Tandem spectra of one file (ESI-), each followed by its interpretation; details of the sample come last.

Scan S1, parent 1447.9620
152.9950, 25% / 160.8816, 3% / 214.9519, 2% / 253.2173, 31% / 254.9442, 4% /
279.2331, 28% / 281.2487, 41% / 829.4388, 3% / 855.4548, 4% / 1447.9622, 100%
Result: Unknown. Retention time: 9.2 min. CE 40.

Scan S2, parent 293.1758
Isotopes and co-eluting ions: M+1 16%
71.0126, 7% / 96.9590, 21% / 136.0889, 20% "C9H12O-•" / 192.1148, 23% "C12H16O2-•" / 193.1591, 49% "C13H21O-" /
220.1467, 48% "C14H20O2-•" / 221.1542, 100% "C14H21O2- loss of C3H4O2" / 236.1051, 70% "C13H16O4-•" / 249.1860, 13% "C16H25O2- loss of CO2" / 293.1769, 53% "C17H25O4- precursor"
Result: Formula only (level 4): ion C17H25O4-; adduct uncertain. Retention time: 9.1 min. CE 40.

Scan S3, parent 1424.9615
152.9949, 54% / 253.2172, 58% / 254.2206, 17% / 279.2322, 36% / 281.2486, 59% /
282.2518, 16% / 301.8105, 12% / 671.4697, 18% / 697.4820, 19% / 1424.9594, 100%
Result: Unassigned. Retention time: 9.2 min. CE 40.

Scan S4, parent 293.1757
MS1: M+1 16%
96.9592, 23% / 136.0881, 19% / 177.0907, 7% / 192.1148, 27% "C12H16O2-•" / 193.1588, 50% "C13H21O-" /
220.1464, 52% "C14H20O2-•" / 221.1540, 100% "C14H21O2- loss of C3H4O2" / 236.1049, 77% "C13H16O4-•" / 249.1848, 19% "C16H25O2- loss of CO2" / 293.1763, 52% "C17H25O4- precursor"
Result: Precursor ion composition C17H25O4-; no structure assigned. Retention time: 9.4 min. CE 40.

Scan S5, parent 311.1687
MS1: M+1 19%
59.0427, 2% / 61.9837, 2% / 140.1043, 2% / 183.0114, 47% "C8H7O3S-" / 184.0188, 3% /
216.0084, 2% / 301.7735, 3% / 301.8083, 3% / 311.1686, 100% "C17H27O3S- precursor"
Result: Likely formula C17H28O3S ([M-H]-, ion C17H27O3S-). Likely class: Benzene and substituted derivatives. Retention time: 9.6 min. CE 40.
Possible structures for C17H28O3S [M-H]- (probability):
4-undecan-3-ylbenzenesulfonic acid, CCCCCCCCC(CC)c1ccc(S(=O)(=O)O)cc1, p=0.13
4-undecan-6-ylbenzenesulfonic acid, CCCCCC(CCCCC)c1ccc(S(=O)(=O)O)cc1, p=0.11
C11-LAS, CCCCCCC(CCCC)c1ccc(S(=O)(=O)O)cc1, p=0.07
4-undecan-2-ylbenzenesulfonic acid, CCCCCCCCCC(C)c1ccc(S(=O)(=O)O)cc1, p=0.07
other, p=0.62

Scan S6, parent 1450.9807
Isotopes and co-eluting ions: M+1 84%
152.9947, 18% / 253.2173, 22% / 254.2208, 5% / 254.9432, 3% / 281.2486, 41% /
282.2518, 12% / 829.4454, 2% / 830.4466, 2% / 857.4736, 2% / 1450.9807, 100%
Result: No confident match or formula. Retention time: 9.4 min. CE 40.

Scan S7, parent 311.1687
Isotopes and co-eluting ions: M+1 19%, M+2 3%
72.0850, 2% / 170.0035, 2% / 183.0112, 45% "C8H7O3S-" / 184.0189, 4% / 197.0266, 3% "C9H9O3S-" /
216.0097, 2% / 223.2061, 2% "C15H27O- loss of C2O2S" / 301.7703, 7% / 301.8138, 7% / 311.1684, 100% "C17H27O3S- precursor"
Result: Likely formula C17H28O3S ([M-H]-, ion C17H27O3S-). Likely class: Benzene and substituted derivatives. Retention time: 9.4 min. CE 40.
Possible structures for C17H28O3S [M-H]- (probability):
4-undecan-3-ylbenzenesulfonic acid, CCCCCCCCC(CC)c1ccc(S(=O)(=O)O)cc1, p=0.13
4-undecan-6-ylbenzenesulfonic acid, CCCCCC(CCCCC)c1ccc(S(=O)(=O)O)cc1, p=0.11
C11-LAS, CCCCCCC(CCCC)c1ccc(S(=O)(=O)O)cc1, p=0.07
4-undecan-2-ylbenzenesulfonic acid, CCCCCCCCCC(C)c1ccc(S(=O)(=O)O)cc1, p=0.07
other, p=0.62

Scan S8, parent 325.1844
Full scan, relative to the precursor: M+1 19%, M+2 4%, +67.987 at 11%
61.9871, 8% / 65.8905, 2% / 117.9294, 2% / 180.1156, 2% / 183.0113, 41% "C8H7O3S-" /
184.0190, 3% / 190.0785, 2% / 197.0276, 2% "C9H9O3S-" / 301.7834, 6% / 325.1848, 100% "C18H29O3S- precursor"
Result: The ion is C18H29O3S-. Likely class: Benzene and substituted derivatives. Retention time: 9.7 min. CE 40.

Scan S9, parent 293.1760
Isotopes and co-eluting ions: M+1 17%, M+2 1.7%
71.0125, 6% / 96.9586, 17% / 136.0878, 18% / 192.1147, 23% "C12H16O2-•" / 193.1589, 41% "C13H21O-" /
220.1462, 56% "C14H20O2-•" / 221.1540, 100% "C14H21O2- loss of C3H4O2" / 236.1049, 73% "C13H16O4-•" / 249.1861, 11% "C16H25O2- loss of CO2" / 293.1765, 44% "C17H25O4- precursor"
Result: Formula only (level 4): ion C17H25O4-; adduct uncertain. Retention time: 9.6 min. CE 40.

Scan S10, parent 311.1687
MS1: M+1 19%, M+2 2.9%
170.0045, 2% / 183.0114, 40% "C8H7O3S-" / 184.0186, 3% / 197.0270, 2% "C9H9O3S-" / 206.2041, 2% /
223.2064, 2% "C15H27O- loss of C2O2S" / 311.1687, 100% "C17H27O3S- precursor"
Result: Likely formula C17H28O3S ([M-H]-, ion C17H27O3S-). Likely class: Benzene and substituted derivatives. Retention time: 9.7 min. CE 40.
Possible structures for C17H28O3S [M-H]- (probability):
4-undecan-3-ylbenzenesulfonic acid, CCCCCCCCC(CC)c1ccc(S(=O)(=O)O)cc1, p=0.13
4-undecan-6-ylbenzenesulfonic acid, CCCCCC(CCCCC)c1ccc(S(=O)(=O)O)cc1, p=0.11
C11-LAS, CCCCCCC(CCCC)c1ccc(S(=O)(=O)O)cc1, p=0.07
4-undecan-2-ylbenzenesulfonic acid, CCCCCCCCCC(C)c1ccc(S(=O)(=O)O)cc1, p=0.07
other, p=0.62

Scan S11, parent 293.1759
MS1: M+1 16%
71.0126, 9% / 96.9587, 23% / 136.0880, 21% / 192.1147, 20% "C12H16O2-•" / 193.1591, 41% "C13H21O-" /
220.1465, 49% "C14H20O2-•" / 221.1542, 100% "C14H21O2- loss of C3H4O2" / 236.1053, 65% "C13H16O4-•" / 249.1856, 13% "C16H25O2- loss of CO2" / 293.1773, 42% "C17H25O4- precursor"
Result: Formula only (level 4): ion C17H25O4-; adduct uncertain. Retention time: 9.3 min. CE 40.

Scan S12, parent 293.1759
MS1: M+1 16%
96.9589, 21% / 136.0883, 25% "C9H12O-•" / 177.0919, 8% "C11H13O2-" / 192.1140, 17% / 193.1592, 40% "C13H21O-" /
220.1466, 51% "C14H20O2-•" / 221.1542, 100% "C14H21O2- loss of C3H4O2" / 236.1052, 71% "C13H16O4-•" / 249.1848, 15% "C16H25O2- loss of CO2" / 293.1770, 48% "C17H25O4- precursor"
Result: Formula only (level 4): ion C17H25O4-; adduct uncertain. Retention time: 9.6 min. CE 40.

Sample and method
Organism or sample type: Homo sapiens; Rickettsia parkeri
Instrument: Thermo Q Exactive HF hybrid Orbitrap
Strain: A549
Treatment: Rickettsia parkeri infection
Material: A549 cells
Time: 4 days
Data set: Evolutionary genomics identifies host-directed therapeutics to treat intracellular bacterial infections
